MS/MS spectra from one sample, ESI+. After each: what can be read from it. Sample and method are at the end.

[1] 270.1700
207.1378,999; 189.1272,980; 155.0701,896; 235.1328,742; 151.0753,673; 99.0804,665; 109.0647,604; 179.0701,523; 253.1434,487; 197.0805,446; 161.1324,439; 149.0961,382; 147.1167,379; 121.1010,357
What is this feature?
The ion is C14H24NO4+. (p = 0.99). Observed at 7.0 min.
Fragment ions: 253.1434: C14H21O4+ (loss of NH3); 235.1328: C14H19O3+ (loss of H2O + NH3); 207.1378: C13H19O2+ (loss of CH5NO2); 197.0805: C10H13O4+ (loss of C4H11N); 189.1272: C13H17O+ (loss of CH7NO3); 161.1324: C12H17+; 155.0701: C8H11O3+; 151.0753: C9H11O2+; 149.0961: C10H13O+; 147.1167: C11H15+; 109.0647: C7H9O+; 99.0804: C6H11O+

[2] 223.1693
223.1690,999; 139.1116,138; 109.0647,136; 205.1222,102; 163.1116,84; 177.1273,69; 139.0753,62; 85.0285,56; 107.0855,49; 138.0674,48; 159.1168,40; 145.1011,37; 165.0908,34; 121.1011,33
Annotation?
Likely formula C14H22O2 ([M+H]+, ion C14H23O2+). (p = 0.98). Observed at 7.1 min.
Fragment ions: 223.1690: precursor; 177.1273: C12H17O+ (loss of C2H6O); 165.0908: C10H13O2+ (loss of C4H10); 163.1116: C11H15O+ (loss of C3H8O); 159.1168: C12H15+ (loss of C2H8O2); 145.1011: C11H13+ (loss of C3H10O2); 139.1116: C9H15O+ (loss of C5H8O); 139.0753: C8H11O2+ (loss of C6H12); 138.0674: C8H10O2+•; 109.0647: C7H9O+; 107.0855: C8H11+; 85.0285: C4H5O2+

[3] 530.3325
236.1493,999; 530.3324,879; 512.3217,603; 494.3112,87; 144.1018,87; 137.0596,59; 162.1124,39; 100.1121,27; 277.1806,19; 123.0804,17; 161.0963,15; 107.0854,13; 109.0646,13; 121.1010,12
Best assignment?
Best ion formula, uncertain: C27H48NO9+. (p = 0.69). Observed at 7.1 min.
Fragment ions: 530.3324: precursor; 512.3217: C27H46NO8+ (loss of H2O); 494.3112: C27H44NO7+ (loss of 2 H2O); 236.1493: C10H22NO5+; 144.1018: C7H14NO2+; 137.0596: C8H9O2+

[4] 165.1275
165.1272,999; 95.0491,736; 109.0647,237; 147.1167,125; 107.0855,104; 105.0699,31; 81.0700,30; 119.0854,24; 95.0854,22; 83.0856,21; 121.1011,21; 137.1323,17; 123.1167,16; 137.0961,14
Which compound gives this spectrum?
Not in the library, but it fragments like Cashmeran (CC1C(C)(C)C2=C(C(=O)CCC2)C1(C)C) offset by -42.0470 = -C3H6. 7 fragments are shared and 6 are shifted. So [M+H]+ of C11H16O. The scaffold is a hypothesis. Observed at 7.1 min.
Fragment ions: 165.1272: precursor; 147.1167: C11H15+ (loss of H2O); 137.0961: C9H13O+ (loss of C2H4); 119.0854: C9H11+ (loss of C2H6O); 109.0647: C7H9O+ (loss of C4H8); 107.0855: C8H11+ (loss of C3H6O); 105.0699: C8H9+ (loss of C3H8O); 95.0854: C7H11+ (loss of C4H6O); 95.0491: C6H7O+ (loss of C5H10); 81.0700: C6H9+ (loss of C5H8O)

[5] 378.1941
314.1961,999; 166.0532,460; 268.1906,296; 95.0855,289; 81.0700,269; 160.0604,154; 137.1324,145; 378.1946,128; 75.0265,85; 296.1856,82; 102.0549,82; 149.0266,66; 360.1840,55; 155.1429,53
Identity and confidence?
Likely formula C17H31NO6S ([M+H]+, ion C17H32NO6S+). (p = 0.92). Observed at 7.1 min.
Fragment ions: 378.1946: precursor; 360.1840: C17H30NO5S+ (loss of H2O); 314.1961: C16H28NO5+ (loss of CH4OS); 296.1856: C16H26NO4+ (loss of CH6O2S); 268.1906: C15H26NO3+; 166.0532: C5H12NO3S+; 160.0604: C6H10NO4+; 155.1429: C10H19O+; 149.0266: C5H9O3S+; 137.1324: C10H17+; 102.0549: C4H8NO2+; 95.0855: C7H11+; 81.0700: C6H9+; 75.0265: C3H7S+

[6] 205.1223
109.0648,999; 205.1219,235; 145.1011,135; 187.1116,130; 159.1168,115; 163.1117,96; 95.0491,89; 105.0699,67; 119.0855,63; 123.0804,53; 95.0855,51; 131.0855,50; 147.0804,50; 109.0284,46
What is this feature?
The ion is C13H17O2+. (p = 1.00). Observed at 7.1 min.
Fragment ions: 205.1219: precursor; 187.1116: C13H15O+ (loss of H2O); 163.1117: C11H15O+ (loss of C2H2O); 159.1168: C12H15+ (loss of CH2O2); 147.0804: C10H11O+ (loss of C3H6O); 145.1011: C11H13+ (loss of C2H4O2); 131.0855: C10H11+ (loss of C3H6O2); 119.0855: C9H11+ (loss of C4H6O2); 109.0648: C7H9O+ (loss of C6H8O); 109.0284: C6H5O2+ (loss of C7H12); 105.0699: C8H9+; 95.0855: C7H11+; 95.0491: C6H7O+

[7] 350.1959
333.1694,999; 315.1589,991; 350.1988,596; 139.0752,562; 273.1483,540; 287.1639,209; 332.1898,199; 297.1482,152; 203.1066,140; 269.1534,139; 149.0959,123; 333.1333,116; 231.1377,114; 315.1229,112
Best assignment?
Not annotated. Observed at 7.1 min.

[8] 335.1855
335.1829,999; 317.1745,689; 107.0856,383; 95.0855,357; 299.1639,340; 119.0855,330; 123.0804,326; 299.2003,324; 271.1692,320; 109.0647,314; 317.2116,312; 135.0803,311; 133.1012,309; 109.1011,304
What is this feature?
Not annotated. Observed at 7.2 min.

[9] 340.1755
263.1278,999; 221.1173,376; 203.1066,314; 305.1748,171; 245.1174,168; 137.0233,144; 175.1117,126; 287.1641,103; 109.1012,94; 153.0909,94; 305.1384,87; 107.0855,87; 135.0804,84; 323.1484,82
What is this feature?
Likely formula C17H22O6 ([M+NH4]+, ion C17H26NO6+). (p = 0.99). Observed at 7.2 min.
Fragment ions: 323.1484: C17H23O6+ (loss of NH3); 305.1384: C17H21O5+ (loss of H2O + NH3); 263.1278: C15H19O4+ (loss of C2H7NO2); 245.1174: C15H17O3+ (loss of C2H9NO3); 221.1173: C13H17O3+; 203.1066: C13H15O2+; 175.1117: C12H15O+; 153.0909: C9H13O2+; 137.0233: C7H5O3+; 135.0804: C9H11O+; 109.1012: C8H13+; 107.0855: C8H11+

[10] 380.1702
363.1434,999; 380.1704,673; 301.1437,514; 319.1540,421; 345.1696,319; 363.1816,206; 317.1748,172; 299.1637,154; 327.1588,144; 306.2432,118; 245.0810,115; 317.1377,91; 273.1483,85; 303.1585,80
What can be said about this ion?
Likely formula C19H22O7 ([M+NH4]+, ion C19H26NO7+). (p = 0.92). Observed at 7.2 min.
Fragment ions: 380.1704: precursor; 363.1434: C19H23O7+ (loss of NH3); 319.1540: C18H23O5+ (loss of CH3NO2); 317.1377: C18H21O5+ (loss of CH5NO2); 303.1585: C18H23O4+ (loss of CH3NO3); 301.1437: C18H21O4+ (loss of CH5NO3); 273.1483: C17H21O3+; 245.0810: C14H13O4+

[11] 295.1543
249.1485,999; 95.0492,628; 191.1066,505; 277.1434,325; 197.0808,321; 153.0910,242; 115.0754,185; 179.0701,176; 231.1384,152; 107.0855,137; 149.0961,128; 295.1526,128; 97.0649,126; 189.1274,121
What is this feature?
Likely formula C16H22O5 ([M+H]+, ion C16H23O5+). (p = 0.77). Observed at 7.3 min.
Fragment ions: 295.1526: precursor; 277.1434: C16H21O4+ (loss of H2O); 249.1485: C15H21O3+ (loss of CH2O2); 231.1384: C15H19O2+ (loss of CH2O2 + H2O); 197.0808: C10H13O4+ (loss of C6H10O); 191.1066: C12H15O2+; 189.1274: C13H17O+; 179.0701: C10H11O3+; 153.0910: C9H13O2+; 149.0961: C10H13O+; 115.0754: C6H11O2+; 107.0855: C8H11+; 97.0649: C6H9O+; 95.0492: C6H7O+
Candidates for C16H22O5 [M+H]+, with the chance of each: CC1CCC2C3(CC3)C(=O)OC3OC4(C)CCC1C32OO4 10%; C=C1C(=O)OC2OC3(C)CCC4C(C)CCC1(C)C24OO3 4%; CC1=C(C=O)OC2OC3(C)CCC4C(C)CCC1C24OO3 4%; other 82%

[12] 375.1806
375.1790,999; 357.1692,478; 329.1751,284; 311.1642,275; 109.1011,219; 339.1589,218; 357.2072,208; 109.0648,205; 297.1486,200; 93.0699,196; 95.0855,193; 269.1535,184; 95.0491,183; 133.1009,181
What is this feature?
The ion is C21H27O6+. (p = 1.00). Observed at 7.4 min.
Fragment ions: 375.1790: precursor; 357.1692: C21H25O5+ (loss of H2O); 339.1589: C21H23O4+ (loss of 2 H2O); 329.1751: C20H25O4+ (loss of CH2O2); 311.1642: C20H23O3+ (loss of CH2O2 + H2O); 297.1486: C19H21O3+ (loss of C2H6O3); 269.1535: C18H21O2+; 133.1009: C10H13+; 109.1011: C8H13+; 109.0648: C7H9O+; 95.0855: C7H11+; 95.0491: C6H7O+; 93.0699: C7H9+

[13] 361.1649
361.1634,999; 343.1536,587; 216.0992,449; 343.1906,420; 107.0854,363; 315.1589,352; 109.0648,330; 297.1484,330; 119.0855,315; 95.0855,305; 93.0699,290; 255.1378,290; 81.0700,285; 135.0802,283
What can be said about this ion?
The ion is C20H25O6+. (p = 0.99). Observed at 7.4 min.
Fragment ions: 361.1634: precursor; 343.1536: C20H23O5+ (loss of H2O); 315.1589: C19H23O4+ (loss of CH2O2); 297.1484: C19H21O3+ (loss of CH2O2 + H2O); 255.1378: C17H19O2+; 135.0802: C9H11O+; 119.0855: C9H11+; 109.0648: C7H9O+; 107.0854: C8H11+; 95.0855: C7H11+; 93.0699: C7H9+; 81.0700: C6H9+

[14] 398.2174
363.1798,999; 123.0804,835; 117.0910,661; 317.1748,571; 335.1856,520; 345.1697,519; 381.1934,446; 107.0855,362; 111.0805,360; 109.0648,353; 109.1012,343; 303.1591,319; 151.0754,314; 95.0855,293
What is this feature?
Likely formula C20H28O7 ([M+NH4]+, ion C20H32NO7+). (p = 0.99). Observed at 7.4 min.
Fragment ions: 363.1798: C20H27O6+ (loss of H2O + NH3); 345.1697: C20H25O5+ (loss of 2 H2O + NH3); 335.1856: C19H27O5+ (loss of CH5NO2); 317.1748: C19H25O4+ (loss of CH7NO3); 303.1591: C18H23O4+ (loss of C2H9NO3); 151.0754: C9H11O2+; 117.0910: C6H13O2+; 111.0805: C7H11O+; 109.1012: C8H13+; 109.0648: C7H9O+; 107.0855: C8H11+; 95.0855: C7H11+

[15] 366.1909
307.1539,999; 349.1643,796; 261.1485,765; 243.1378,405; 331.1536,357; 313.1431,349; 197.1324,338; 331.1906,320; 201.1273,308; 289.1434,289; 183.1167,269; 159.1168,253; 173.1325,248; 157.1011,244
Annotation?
Likely formula C19H24O6 ([M+NH4]+, ion C19H28NO6+). (p = 0.97). Observed at 7.5 min.
Fragment ions: 349.1643: C19H25O6+ (loss of NH3); 331.1536: C19H23O5+ (loss of H2O + NH3); 313.1431: C19H21O4+ (loss of 2 H2O + NH3); 307.1539: C17H23O5+ (loss of C2H5NO); 289.1434: C17H21O4+ (loss of C2H7NO2); 261.1485: C16H21O3+; 243.1378: C16H19O2+; 201.1273: C14H17O+; 197.1324: C15H17+; 183.1167: C14H15+; 173.1325: C13H17+; 159.1168: C12H15+; 157.1011: C12H13+

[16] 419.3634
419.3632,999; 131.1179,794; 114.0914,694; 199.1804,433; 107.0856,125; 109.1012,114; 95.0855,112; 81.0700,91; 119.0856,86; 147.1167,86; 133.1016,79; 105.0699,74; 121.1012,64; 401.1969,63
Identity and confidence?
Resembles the [M+H]+ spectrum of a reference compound (CC(=O)NCCCCNC(C)C1CCC2C3CCC4CC(O)CCC4(C)C3CCC12C, m/z 433.3789); the precursor differs by -CH2. (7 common, 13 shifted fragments) So [M+H]+ of C26H46N2O2. Treat the relationship as a lead only. Observed at 7.5 min.
Fragment ions: 419.3632: precursor; 147.1167: C11H15+; 133.1016: C10H13+; 131.1179: C6H15N2O+; 119.0856: C9H11+; 114.0914: C6H12NO+; 109.1012: C8H13+; 107.0856: C8H11+; 105.0699: C8H9+; 95.0855: C7H11+; 81.0700: C6H9+

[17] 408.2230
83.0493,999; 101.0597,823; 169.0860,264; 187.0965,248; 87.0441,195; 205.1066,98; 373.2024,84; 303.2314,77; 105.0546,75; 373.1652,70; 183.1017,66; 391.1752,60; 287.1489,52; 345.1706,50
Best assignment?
Likely formula C18H30O9 ([M+NH4]+, ion C18H34NO9+). (p = 0.99). Observed at 7.6 min.
Fragment ions: 287.1489: C14H23O6+; 205.1066: C9H17O5+; 187.0965: C9H15O4+; 183.1017: C10H15O3+; 169.0860: C9H13O3+; 105.0546: C4H9O3+; 101.0597: C5H9O2+; 87.0441: C4H7O2+; 83.0493: C5H7O+

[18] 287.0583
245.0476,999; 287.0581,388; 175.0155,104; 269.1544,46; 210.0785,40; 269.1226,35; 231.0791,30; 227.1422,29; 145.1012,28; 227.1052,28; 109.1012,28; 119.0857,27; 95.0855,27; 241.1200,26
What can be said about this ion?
The ion is C15H12ClN2O2+. (p = 0.99). Observed at 7.6 min.
Fragment ions: 287.0581: precursor; 245.0476: C13H10ClN2O+ (loss of C2H2O)

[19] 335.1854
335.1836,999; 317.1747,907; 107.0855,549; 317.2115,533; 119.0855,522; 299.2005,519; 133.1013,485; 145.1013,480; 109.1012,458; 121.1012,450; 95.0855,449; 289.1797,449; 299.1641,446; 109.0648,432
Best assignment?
The ion is C19H27O5+. (p = 1.00). Observed at 7.6 min.
Fragment ions: 335.1836: precursor; 317.1747: C19H25O4+ (loss of H2O); 299.1641: C19H23O3+ (loss of 2 H2O); 289.1797: C18H25O3+ (loss of CH2O2); 145.1013: C11H13+; 133.1013: C10H13+; 119.0855: C9H11+; 109.1012: C8H13+; 109.0648: C7H9O+; 107.0855: C8H11+; 95.0855: C7H11+

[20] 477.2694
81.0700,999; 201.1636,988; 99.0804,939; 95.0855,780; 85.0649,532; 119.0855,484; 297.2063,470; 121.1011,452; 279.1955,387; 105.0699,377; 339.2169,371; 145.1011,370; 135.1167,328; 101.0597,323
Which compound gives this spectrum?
Likely formula C23H40O10 ([M+H]+, ion C23H41O10+). (p = 0.91). Observed at 7.6 min.
Fragment ions: 339.2169: C19H31O5+; 297.2063: C17H29O4+; 279.1955: C17H27O3+; 201.1636: C15H21+; 145.1011: C11H13+; 135.1167: C10H15+; 119.0855: C9H11+; 105.0699: C8H9+; 101.0597: C5H9O2+; 99.0804: C6H11O+; 95.0855: C7H11+; 85.0649: C5H9O+; 81.0700: C6H9+

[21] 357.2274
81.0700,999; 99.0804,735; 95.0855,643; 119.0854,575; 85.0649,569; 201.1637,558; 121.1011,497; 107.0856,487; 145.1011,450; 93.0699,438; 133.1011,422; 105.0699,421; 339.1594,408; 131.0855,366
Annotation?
The ion is C19H33O6+. (p = 0.94). Observed at 7.7 min.
Fragment ions: 145.1011: C11H13+; 133.1011: C10H13+; 131.0855: C10H11+; 119.0854: C9H11+; 107.0856: C8H11+; 105.0699: C8H9+; 99.0804: C6H11O+; 95.0855: C7H11+; 93.0699: C7H9+; 85.0649: C5H9O+; 81.0700: C6H9+

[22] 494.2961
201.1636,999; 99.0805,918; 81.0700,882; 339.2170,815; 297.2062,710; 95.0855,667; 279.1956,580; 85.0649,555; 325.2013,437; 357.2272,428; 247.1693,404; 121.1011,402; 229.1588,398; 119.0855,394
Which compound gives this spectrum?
Likely formula C23H40O10 ([M+NH4]+, ion C23H44NO10+). (p = 0.93). Observed at 7.7 min.
Fragment ions: 357.2272: C19H33O6+; 297.2062: C17H29O4+; 247.1693: C16H23O2+; 229.1588: C16H21O+; 201.1636: C15H21+; 119.0855: C9H11+; 99.0805: C6H11O+; 95.0855: C7H11+; 85.0649: C5H9O+; 81.0700: C6H9+

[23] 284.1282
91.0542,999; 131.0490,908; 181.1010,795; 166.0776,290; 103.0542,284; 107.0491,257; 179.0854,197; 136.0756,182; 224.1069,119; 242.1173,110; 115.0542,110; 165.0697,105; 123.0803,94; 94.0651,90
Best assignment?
Likely formula C17H17NO3 ([M+H]+, ion C17H18NO3+). (p = 0.94). Observed at 7.7 min.
Fragment ions: 242.1173: C15H16NO2+ (loss of C2H2O); 224.1069: C15H14NO+ (loss of C2H4O2); 181.1010: C14H13+; 179.0854: C14H11+; 166.0776: C13H10+•; 165.0697: C13H9+; 136.0756: C8H10NO+; 131.0490: C9H7O+; 115.0542: C9H7+; 107.0491: C7H7O+; 103.0542: C8H7+; 94.0651: C6H8N+; 91.0542: C7H7+

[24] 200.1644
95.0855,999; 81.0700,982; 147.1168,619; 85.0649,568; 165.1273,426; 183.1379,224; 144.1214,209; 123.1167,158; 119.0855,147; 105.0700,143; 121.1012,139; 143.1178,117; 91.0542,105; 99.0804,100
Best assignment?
The ion is C11H22NO2+. (p = 0.96). Observed at 7.7 min.
Fragment ions: 183.1379: C11H19O2+ (loss of NH3); 165.1273: C11H17O+ (loss of H2O + NH3); 147.1168: C11H15+ (loss of 2 H2O + NH3); 123.1167: C9H15+ (loss of C2H7NO2); 119.0855: C9H11+ (loss of C2H11NO2); 105.0700: C8H9+ (loss of C3H13NO2); 99.0804: C6H11O+; 95.0855: C7H11+; 91.0542: C7H7+; 85.0649: C5H9O+; 81.0700: C6H9+

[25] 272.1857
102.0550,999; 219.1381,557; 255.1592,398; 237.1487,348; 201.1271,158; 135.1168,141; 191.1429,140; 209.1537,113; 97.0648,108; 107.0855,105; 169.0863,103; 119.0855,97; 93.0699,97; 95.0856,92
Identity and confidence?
The ion is C14H26NO4+. (p = 1.00). Observed at 7.7 min.
Fragment ions: 255.1592: C14H23O4+ (loss of NH3); 237.1487: C14H21O3+ (loss of H2O + NH3); 219.1381: C14H19O2+ (loss of 2 H2O + NH3); 209.1537: C13H21O2+ (loss of CH5NO2); 201.1271: C14H17O+ (loss of H9NO3); 191.1429: C13H19O+ (loss of CH7NO3); 169.0863: C9H13O3+; 135.1168: C10H15+; 119.0855: C9H11+; 107.0855: C8H11+; 97.0648: C6H9O+; 95.0856: C7H11+; 93.0699: C7H9+

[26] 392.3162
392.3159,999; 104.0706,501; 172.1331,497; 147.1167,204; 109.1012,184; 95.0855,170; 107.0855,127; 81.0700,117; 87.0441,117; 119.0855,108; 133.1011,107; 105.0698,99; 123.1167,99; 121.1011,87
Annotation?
The ion is C24H42NO3+. (p = 1.00). Observed at 7.7 min.
Fragment ions: 392.3159: precursor; 172.1331: C9H18NO2+; 147.1167: C11H15+; 133.1011: C10H13+; 123.1167: C9H15+; 119.0855: C9H11+; 109.1012: C8H13+; 107.0855: C8H11+; 105.0698: C8H9+; 104.0706: C4H10NO2+; 95.0855: C7H11+; 87.0441: C4H7O2+; 81.0700: C6H9+

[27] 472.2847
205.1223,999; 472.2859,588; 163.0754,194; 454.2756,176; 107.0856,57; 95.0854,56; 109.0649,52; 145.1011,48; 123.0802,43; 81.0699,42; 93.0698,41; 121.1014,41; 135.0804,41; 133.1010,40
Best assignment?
The ion is C31H38NO3+. (p = 0.99). Observed at 7.7 min.
Fragment ions: 472.2859: precursor; 205.1223: C13H17O2+; 163.0754: C10H11O2+; 145.1011: C11H13+; 135.0804: C9H11O+; 133.1010: C10H13+; 109.0649: C7H9O+; 107.0856: C8H11+; 95.0854: C7H11+; 93.0698: C7H9+; 81.0699: C6H9+

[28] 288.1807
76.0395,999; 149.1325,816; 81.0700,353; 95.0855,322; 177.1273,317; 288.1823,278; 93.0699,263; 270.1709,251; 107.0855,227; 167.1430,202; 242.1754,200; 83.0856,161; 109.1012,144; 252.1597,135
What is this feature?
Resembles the [M+H]+ spectrum of 3-hydroxyundecanoyl glycine (CCCCCCCCC(O)CC(=O)NCC(=O)O, m/z 260.1856); the precursor differs by +CO. 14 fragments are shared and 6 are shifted. Ion C14H26NO5+, neutral C14H25NO5. The formula is firmer than the structure. Observed at 7.8 min.
Fragment ions: 288.1823: precursor; 270.1709: C14H24NO4+ (loss of H2O); 242.1754: C13H24NO3+ (loss of CH2O2); 177.1273: C12H17O+; 167.1430: C11H19O+; 149.1325: C11H17+; 109.1012: C8H13+; 107.0855: C8H11+; 95.0855: C7H11+; 93.0699: C7H9+; 83.0856: C6H11+; 81.0700: C6H9+; 76.0395: C2H6NO2+

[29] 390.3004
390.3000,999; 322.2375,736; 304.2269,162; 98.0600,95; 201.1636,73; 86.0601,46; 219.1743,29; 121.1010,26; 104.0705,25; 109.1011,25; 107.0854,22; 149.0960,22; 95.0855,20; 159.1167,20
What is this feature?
Likely formula C24H39NO3 ([M+H]+, ion C24H40NO3+). (p = 0.72). Observed at 7.8 min.
Fragment ions: 390.3000: precursor; 322.2375: C19H32NO3+ (loss of C5H8); 304.2269: C19H30NO2+ (loss of C5H10O); 201.1636: C15H21+; 98.0600: C5H8NO+; 86.0601: C4H8NO+

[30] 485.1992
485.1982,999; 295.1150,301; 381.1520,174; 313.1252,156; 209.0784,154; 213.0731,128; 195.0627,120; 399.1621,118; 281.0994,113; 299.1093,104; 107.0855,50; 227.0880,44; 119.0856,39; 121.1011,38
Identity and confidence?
Likely formula C21H34O11 ([M+Na]+, ion C21H34NaO11+). (p = 0.94). Observed at 7.9 min.
Fragment ions: 485.1982: precursor; 399.1621: C17H28NaO9+ (loss of C4H6O2); 381.1520: C17H26NaO8+; 313.1252: C13H22NaO7+; 299.1093: C12H20NaO7+; 295.1150: C13H20NaO6+; 281.0994: C12H18NaO6+; 227.0880: C9H16NaO5+; 213.0731: C8H14NaO5+; 209.0784: C9H14NaO4+; 195.0627: C8H12NaO4+; 119.0856: C9H11+; 107.0855: C8H11+
Candidates for C21H34O11 [M+Na]+, with the chance of each: COC(=O)CC(C)OC(=O)CC(C)OC(=O)CC(C)OC(=O)CC(C)OC(=O)CC(C)O (in silico) 20%; other 80%

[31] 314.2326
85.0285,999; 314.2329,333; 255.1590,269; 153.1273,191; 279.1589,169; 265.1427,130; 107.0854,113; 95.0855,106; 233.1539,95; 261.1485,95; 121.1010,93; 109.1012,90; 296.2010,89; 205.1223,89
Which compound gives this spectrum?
The ion is C17H32NO4+. Class: Fatty Acyls. (p = 1.00). Observed at 7.9 min.
Fragment ions: 314.2329: precursor; 255.1590: C14H23O4+ (loss of C3H9N); 233.1539: C15H21O2+ (loss of C2H11NO2); 153.1273: C10H17O+; 109.1012: C8H13+; 107.0854: C8H11+; 95.0855: C7H11+; 85.0285: C4H5O2+

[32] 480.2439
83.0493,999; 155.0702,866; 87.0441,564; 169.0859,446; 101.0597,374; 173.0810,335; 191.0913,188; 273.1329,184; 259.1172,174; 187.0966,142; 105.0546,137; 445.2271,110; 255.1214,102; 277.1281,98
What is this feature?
Likely formula C21H34O11 ([M+NH4]+, ion C21H38NO11+). (p = 1.00). Observed at 7.9 min.
Fragment ions: 277.1281: C12H21O7+; 273.1329: C13H21O6+; 259.1172: C12H19O6+; 191.0913: C8H15O5+; 187.0966: C9H15O4+; 173.0810: C8H13O4+; 169.0859: C9H13O3+; 155.0702: C8H11O3+; 105.0546: C4H9O3+; 101.0597: C5H9O2+; 87.0441: C4H7O2+; 83.0493: C5H7O+

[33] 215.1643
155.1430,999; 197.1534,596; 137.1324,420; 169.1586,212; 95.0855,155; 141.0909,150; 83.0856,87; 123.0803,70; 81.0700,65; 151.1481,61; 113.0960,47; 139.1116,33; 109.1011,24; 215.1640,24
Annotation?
Likely formula C12H22O3 ([M+H]+, ion C12H23O3+). (p = 0.97). Observed at 7.9 min.
Fragment ions: 215.1640: precursor; 197.1534: C12H21O2+ (loss of H2O); 169.1586: C11H21O+ (loss of CH2O2); 155.1430: C10H19O+ (loss of C2H4O2); 151.1481: C11H19+ (loss of CH2O2 + H2O); 141.0909: C8H13O2+ (loss of C4H10O); 137.1324: C10H17+ (loss of C2H6O3); 113.0960: C7H13O+; 95.0855: C7H11+; 83.0856: C6H11+; 81.0700: C6H9+

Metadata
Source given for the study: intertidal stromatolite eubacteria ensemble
MS platform: Q Exactive
Study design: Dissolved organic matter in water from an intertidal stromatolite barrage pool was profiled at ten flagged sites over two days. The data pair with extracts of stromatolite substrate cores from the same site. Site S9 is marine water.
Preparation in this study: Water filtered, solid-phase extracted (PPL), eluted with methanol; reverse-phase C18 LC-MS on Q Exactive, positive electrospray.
Site: S6
Method: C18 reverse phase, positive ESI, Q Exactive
Material: pool water (dissolved organic matter)
Setting: stromatolite barrage pool
Study: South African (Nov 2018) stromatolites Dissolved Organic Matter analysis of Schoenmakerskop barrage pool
